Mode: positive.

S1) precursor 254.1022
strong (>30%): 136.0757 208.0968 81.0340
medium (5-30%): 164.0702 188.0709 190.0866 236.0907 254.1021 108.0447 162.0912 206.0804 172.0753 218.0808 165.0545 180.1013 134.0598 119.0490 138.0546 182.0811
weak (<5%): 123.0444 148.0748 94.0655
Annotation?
Likely formula C12H15NO5 ([M+H]+, ion C12H16NO5+). (p = 0.96). Observed at 1.1 min.
Fragment ions: m/z 254.1021 C12H16NO5+ precursor; m/z 218.0808 C12H12NO3+ (loss of 2 H2O); m/z 208.0968 C11H14NO3+ (loss of CH2O2); m/z 190.0866 C11H12NO2+ (loss of CH2O2 + H2O); m/z 188.0709 C11H10NO2+ (loss of CH6O3); m/z 182.0811 C9H12NO3+ (loss of C3H4O2); m/z 172.0753 C11H10NO+ (loss of CH6O4); m/z 165.0545 C9H9O3+ (loss of C3H7NO2); m/z 164.0702 C9H10NO2+ (loss of C3H6O3); m/z 162.0912 C10H12NO+ (loss of C2H4O4); m/z 138.0546 C7H8NO2+; m/z 136.0757 C8H10NO+; m/z 134.0598 C8H8NO+; m/z 123.0444 C7H7O2+; m/z 119.0490 C8H7O+; m/z 108.0447 C6H6NO+; m/z 94.0655 C6H8N+; m/z 81.0340 C5H5O+

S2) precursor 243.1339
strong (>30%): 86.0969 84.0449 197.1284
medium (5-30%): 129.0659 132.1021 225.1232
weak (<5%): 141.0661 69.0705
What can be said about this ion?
Likely formula C11H18N2O4 ([M+H]+, ion C11H19N2O4+). Likely class: Carboxylic acids and derivatives. (p = 0.84). Observed at 1.1 min.
Fragment ions: m/z 225.1232 C11H17N2O3+ (loss of H2O); m/z 197.1284 C10H17N2O2+ (loss of CH2O2); m/z 141.0661 C6H9N2O2+; m/z 132.1021 C6H14NO2+; m/z 129.0659 C5H9N2O2+; m/z 86.0969 C5H12N+; m/z 84.0449 C4H6NO+; m/z 69.0705 C5H9+
Chance of each structure for C11H18N2O4 [M+H]+: 3-(5-butan-2-yl-3,6-dioxopiperazin-2-yl)propanoic acid, CCC(C)C1NC(=O)C(CCC(=O)O)NC1=O: 0.07; PyroglutamylIsoleucine, CCC(C)C(NC(=O)C1CCC(=O)N1)C(=O)O: 0.06; Pyroglutamylleucine, CC(C)CC(NC(=O)C1CCC(=O)N1)C(=O)O: 0.05; not listed: 0.82

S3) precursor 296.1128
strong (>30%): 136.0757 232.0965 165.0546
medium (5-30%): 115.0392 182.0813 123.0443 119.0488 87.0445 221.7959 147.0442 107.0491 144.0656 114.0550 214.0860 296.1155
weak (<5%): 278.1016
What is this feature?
Likely formula C14H17NO6 ([M+H]+, ion C14H18NO6+). Likely class: Carboxylic acids and derivatives. (p = 1.00). Observed at 1.2 min.
Fragment ions: m/z 296.1155 C14H18NO6+ precursor; m/z 232.0965 C13H14NO3+ (loss of CH2O2 + H2O); m/z 214.0860 C13H12NO2+ (loss of CH6O4); m/z 182.0813 C9H12NO3+; m/z 165.0546 C9H9O3+; m/z 147.0442 C9H7O2+; m/z 144.0656 C6H10NO3+; m/z 136.0757 C8H10NO+; m/z 123.0443 C7H7O2+; m/z 119.0488 C8H7O+; m/z 115.0392 C5H7O3+; m/z 114.0550 C5H8NO2+; m/z 107.0491 C7H7O+; m/z 87.0445 C4H7O2+
Chance of each structure for C14H17NO6 [M+H]+: CC(CC(=O)O)C(=O)NC(Cc1ccc(O)cc1)C(=O)O: 0.18; O=C(O)CCCC(=O)NC(Cc1ccc(O)cc1)C(=O)O (in silico): 0.12; not listed: 0.70

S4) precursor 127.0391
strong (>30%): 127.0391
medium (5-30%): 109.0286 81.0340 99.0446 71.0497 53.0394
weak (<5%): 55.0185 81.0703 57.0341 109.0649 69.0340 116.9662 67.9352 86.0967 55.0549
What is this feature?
Ion formula C6H7O3+; adduct and structure open. (p = 1.00). Observed at 1.2 min.
Fragment ions: m/z 127.0391 C6H7O3+ precursor; m/z 109.0286 C6H5O2+ (loss of H2O); m/z 99.0446 C5H7O2+ (loss of CO); m/z 81.0340 C5H5O+ (loss of CH2O2); m/z 71.0497 C4H7O+ (loss of C2O2); m/z 69.0340 C4H5O+ (loss of C2H2O2); m/z 57.0341 C3H5O+ (loss of C3H2O2); m/z 55.0549 C4H7+ (loss of C2O3); m/z 55.0185 C3H3O+ (loss of C3H4O2); m/z 53.0394 C4H5+ (loss of C2H2O3)

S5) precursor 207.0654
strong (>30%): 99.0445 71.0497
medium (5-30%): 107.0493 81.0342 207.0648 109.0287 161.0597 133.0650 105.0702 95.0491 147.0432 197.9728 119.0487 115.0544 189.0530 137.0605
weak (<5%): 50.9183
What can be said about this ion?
Ion formula C11H11O4+; adduct and structure open. (p = 0.99). Observed at 1.1 min.
Fragment ions: m/z 207.0648 C11H11O4+ precursor; m/z 161.0597 C10H9O2+ (loss of CH2O2); m/z 137.0605 C8H9O2+ (loss of C3H2O2); m/z 133.0650 C9H9O+ (loss of C2H2O3); m/z 119.0487 C8H7O+ (loss of C3H4O3); m/z 115.0544 C9H7+ (loss of C2H4O4); m/z 109.0287 C6H5O2+ (loss of C5H6O2); m/z 107.0493 C7H7O+; m/z 105.0702 C8H9+; m/z 99.0445 C5H7O2+; m/z 95.0491 C6H7O+; m/z 81.0342 C5H5O+; m/z 71.0497 C4H7O+

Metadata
The study covers: Botrytis cinerea, Bacillus subtilis
Instrument: Q Exactive HF
Study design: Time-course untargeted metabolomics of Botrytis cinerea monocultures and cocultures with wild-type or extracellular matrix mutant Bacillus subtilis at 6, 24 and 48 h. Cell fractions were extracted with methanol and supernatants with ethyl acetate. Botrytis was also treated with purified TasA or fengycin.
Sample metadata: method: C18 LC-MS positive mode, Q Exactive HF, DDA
Project: Botrytis-Bacillus - Interaction
